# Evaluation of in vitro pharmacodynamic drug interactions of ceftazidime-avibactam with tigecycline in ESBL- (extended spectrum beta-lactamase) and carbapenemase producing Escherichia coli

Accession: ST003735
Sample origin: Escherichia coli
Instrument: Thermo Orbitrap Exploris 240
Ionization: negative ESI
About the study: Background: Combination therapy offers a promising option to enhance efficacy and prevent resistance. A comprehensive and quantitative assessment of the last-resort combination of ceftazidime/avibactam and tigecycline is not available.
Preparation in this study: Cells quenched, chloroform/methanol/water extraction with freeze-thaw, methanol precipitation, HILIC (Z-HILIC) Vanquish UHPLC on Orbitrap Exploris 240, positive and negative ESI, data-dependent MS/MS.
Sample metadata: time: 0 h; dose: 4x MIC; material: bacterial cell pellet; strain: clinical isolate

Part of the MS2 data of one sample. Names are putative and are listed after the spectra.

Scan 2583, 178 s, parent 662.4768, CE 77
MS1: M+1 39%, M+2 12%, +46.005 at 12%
227.2021 100 (C14H27O2-)
255.2330 38 (C16H31O2-)
78.9594 15 (O3P-)
264.7428 5
Scan 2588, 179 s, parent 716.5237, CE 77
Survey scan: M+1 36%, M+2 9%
281.2487 100 (C18H33O2-)
255.2332 38 (C16H31O2-)
78.9592 11 (O3P-)
253.2173 7 (C16H29O2-)
140.0123 5 (C2H7NO4P-)
254.2208 4
281.2085 3
196.0388 3
282.2538 3
452.2808 2
281.2171 2
283.2631 2
281.1669 1
139.9996 1
Scan 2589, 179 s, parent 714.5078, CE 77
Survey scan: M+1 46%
253.2175 100 (C16H29O2-)
281.2486 56 (C18H33O2-)
78.9590 17 (O3P-)
140.0121 5 (C2H7NO4P-)
279.2328 4 (C18H31O2-)
196.0380 3
253.1835 2
358.3839 2
107.0214 2
123.8994 2
Scan 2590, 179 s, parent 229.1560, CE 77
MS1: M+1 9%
229.1563 100 (C11H21N2O3- (precursor))
185.1668 72 (C10H21N2O-)
116.0719 41 (C5H10NO2-)
202.8559 19
63.9131 18
222.8404 18
71.8767 17
Scan 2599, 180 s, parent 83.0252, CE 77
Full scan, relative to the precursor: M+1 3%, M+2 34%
83.0253 100 (C3H3N2O- (precursor))
41.0146 33
41.9987 10 (CNO-)
68.0016 5 (C2N2O-•)
40.0070 5
Scan 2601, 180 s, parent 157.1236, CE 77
59.0140 100 (C2H3O2-)
157.1242 60 (C9H17O2- (precursor))
113.0609 18 (C6H9O2-)
112.9232 12
Scan 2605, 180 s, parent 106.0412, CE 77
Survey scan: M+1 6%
106.0413 100 (C5H4N3- (precursor))
41.0146 87
65.0146 18 (C3HN2-)
64.0194 12 (C4H2N-)
Scan 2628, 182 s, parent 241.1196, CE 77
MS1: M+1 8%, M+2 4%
197.1303 100 (C10H17N2O2-)
241.1187 42 (C11H17N2O4- (precursor))
82.0299 37 (C4H4NO-)
141.1039 32 (C7H13N2O-)
Scan 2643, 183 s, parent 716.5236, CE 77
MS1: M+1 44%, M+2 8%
281.2487 100 (C18H33O2-)
255.2331 39 (C16H31O2-)
78.9591 19 (O3P-)
253.2170 10 (C16H29O2-)
140.0113 8 (C2H7NO4P-)
254.2217 4
283.2615 3
281.3065 2
282.2504 2
139.9999 2
237.8120 2
Scan 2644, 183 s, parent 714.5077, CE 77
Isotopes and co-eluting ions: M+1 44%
253.2175 100 (C16H29O2-)
281.2484 50 (C18H33O2-)
78.9592 18 (O3P-)
140.0121 5 (C2H7NO4P-)
253.2517 4
279.2328 3
478.2978 3
263.0931 2
196.0388 2
253.1825 2
393.2380 2
152.9972 2
211.9412 2
79.8768 2
Scan 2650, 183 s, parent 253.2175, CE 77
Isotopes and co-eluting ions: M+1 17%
253.2183 100 (C16H29O2- (precursor))
209.1551 11 (C13H21O2-)
158.1421 6
56.9506 5
Scan 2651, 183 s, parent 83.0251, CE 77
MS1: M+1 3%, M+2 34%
83.0253 100 (C3H3N2O- (precursor))
41.0146 37
41.9986 7 (CNO-)
68.0020 6 (C2N2O-•)
50.9399 4
61.9479 4
Scan 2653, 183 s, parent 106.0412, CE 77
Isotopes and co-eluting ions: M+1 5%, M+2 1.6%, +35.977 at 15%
106.0413 100 (C5H4N3- (precursor))
41.0146 72
65.0145 16 (C3HN2-)
64.0192 13 (C4H2N-)
Scan 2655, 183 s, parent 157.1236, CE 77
59.0139 100 (C2H3O2-)
157.1237 43 (C9H17O2- (precursor))
113.0613 11 (C6H9O2-)
57.0352 11 (C3H5O-)
46.9294 11
50.0548 10
145.1197 9
148.9647 9
Scan 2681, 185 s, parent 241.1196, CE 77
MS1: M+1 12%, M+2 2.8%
197.1308 100 (C10H17N2O2-)
241.1194 47 (C11H17N2O4- (precursor))
141.1032 28 (C7H13N2O-)
Scan 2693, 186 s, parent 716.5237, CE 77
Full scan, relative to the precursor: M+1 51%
281.2488 100 (C18H33O2-)
255.2330 37 (C16H31O2-)
78.9591 16 (O3P-)
253.2171 6 (C16H29O2-)
140.0124 6 (C2H7NO4P-)
254.2211 4
196.0388 3
281.2888 3
283.2636 3
282.2514 3
247.7446 2
700.6147 2
104.9746 2
80.0400 2
Scan 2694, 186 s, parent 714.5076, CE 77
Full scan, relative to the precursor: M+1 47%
253.2175 100 (C16H29O2-)
281.2488 54 (C18H33O2-)
78.9591 14 (O3P-)
140.0125 6 (C2H7NO4P-)
279.2335 6 (C18H31O2-)
253.1832 3
196.0393 3
281.2892 2
253.2520 2
442.0750 2
255.2327 2
189.8294 2
Scan 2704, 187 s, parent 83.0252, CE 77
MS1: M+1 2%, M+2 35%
83.0252 100 (C3H3N2O- (precursor))
41.0146 43
41.9986 7 (CNO-)
68.0019 6 (C2N2O-•)
42.9082 5
45.9998 5

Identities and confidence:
2583 (662.4768): C35H69NO8P-; most likely C35H70NO8P as [M-H]-. No structure assigned. Class: Glycerophospholipids.
2588 (716.5237): Head-group and chain ions give phosphatidylethanolamine: PE 16:0_18:1, C39H76NO8P, [M-H]-.
2589 (714.5078): [M-H]- of PE 16:1_18:1, C39H74NO8P (rule-based lipid annotation). Chain lengths come from the fragments; sn-positions and double-bond positions are open.
2590 (229.1560): C11H21N2O3-; most likely C11H22N2O3 as [M-H]-. No structure assigned. Class: Carboxylic acids and derivatives.
2599 (83.0252): C3H3N2O-; most likely C3H4N2O as [M-H]-. No structure assigned. Confidence 0.97.
Ranked candidates for C3H4N2O [M-H]-: N-cyanoacetamide, CC(=O)NC#N (0.43); something else (0.57)
2601 (157.1236): C9H17O2-; most likely C9H18O2 as [M-H]-. No structure assigned. Confidence 0.98.
2605 (106.0412): C5H4N3-; most likely C5H5N3 as [M-H]-. No structure assigned.
Ranked candidates for C5H5N3 [M-H]-: 5-ethynyl-1H-imidazol-2-amine, C#Cc1cnc(N)[nH]1 (0.11); CC(CC#N)=NC#N (in silico) (0.04); something else (0.85)
2628 (241.1196): C11H17N2O4-; most likely C11H18N2O4 as [M-H]-. No structure assigned. Class: Carboxylic acids and derivatives.
Ranked candidates for C11H18N2O4 [M-H]-: Pyroglutamylleucine, CC(C)CC(NC(=O)C1CCC(=O)N1)C(=O)O (0.41); PyroglutamylIsoleucine, CCC(C)C(NC(=O)C1CCC(=O)N1)C(=O)O (0.28); 2-[(5-oxopyrrolidine-2-carbonyl)amino]hexanoic acid, CCCCC(NC(=O)C1CCC(=O)N1)C(=O)O (0.05); something else (0.26)
2643 (716.5236): Head-group and chain ions give phosphatidylethanolamine: PE 16:0_18:1, C39H76NO8P, [M-H]-.
2644 (714.5077): phosphatidylethanolamine; PE 16:1_18:1; C39H74NO8P; [M-H]-. Chain lengths come from the fragments; sn-positions and double-bond positions are open.
2650 (253.2175): Ion formula C16H29O2-; adduct and structure open. May be an in-source fragment.
2651 (83.0251): C3H3N2O-; most likely C3H4N2O as [M-H]-. No structure assigned.
Ranked candidates for C3H4N2O [M-H]-: N-cyanoacetamide, CC(=O)NC#N (0.29); something else (0.71)
2653 (106.0412): C5H4N3-; most likely C5H5N3 as [M-H]-. No structure assigned. Confidence 0.90.
Ranked candidates for C5H5N3 [M-H]-: 5-ethynyl-1H-imidazol-2-amine, C#Cc1cnc(N)[nH]1 (0.11); CC(CC#N)=NC#N (in silico) (0.04); something else (0.85)
2655 (157.1236): C9H17O2-; most likely C9H18O2 as [M-H]-. No structure assigned.
2681 (241.1196): C11H17N2O4-; most likely C11H18N2O4 as [M-H]-. No structure assigned. Confidence 0.93.
Ranked candidates for C11H18N2O4 [M-H]-: Pyroglutamylleucine, CC(C)CC(NC(=O)C1CCC(=O)N1)C(=O)O (0.12); CC(C)CC1NC(=O)C(CCC(=O)O)NC1=O (0.04); something else (0.84)
2693 (716.5237): PE 16:0_18:1, C39H76NO8P, [M-H]-; phosphatidylethanolamine by its class-specific fragments.
2694 (714.5076): PE 16:1_18:1, C39H74NO8P, [M-H]-; phosphatidylethanolamine by its class-specific fragments.
2704 (83.0252): C3H3N2O-; most likely C3H4N2O as [M-H]-. No structure assigned. Confidence 0.98.
Ranked candidates for C3H4N2O [M-H]-: N-cyanoacetamide, CC(=O)NC#N (0.29); something else (0.71)
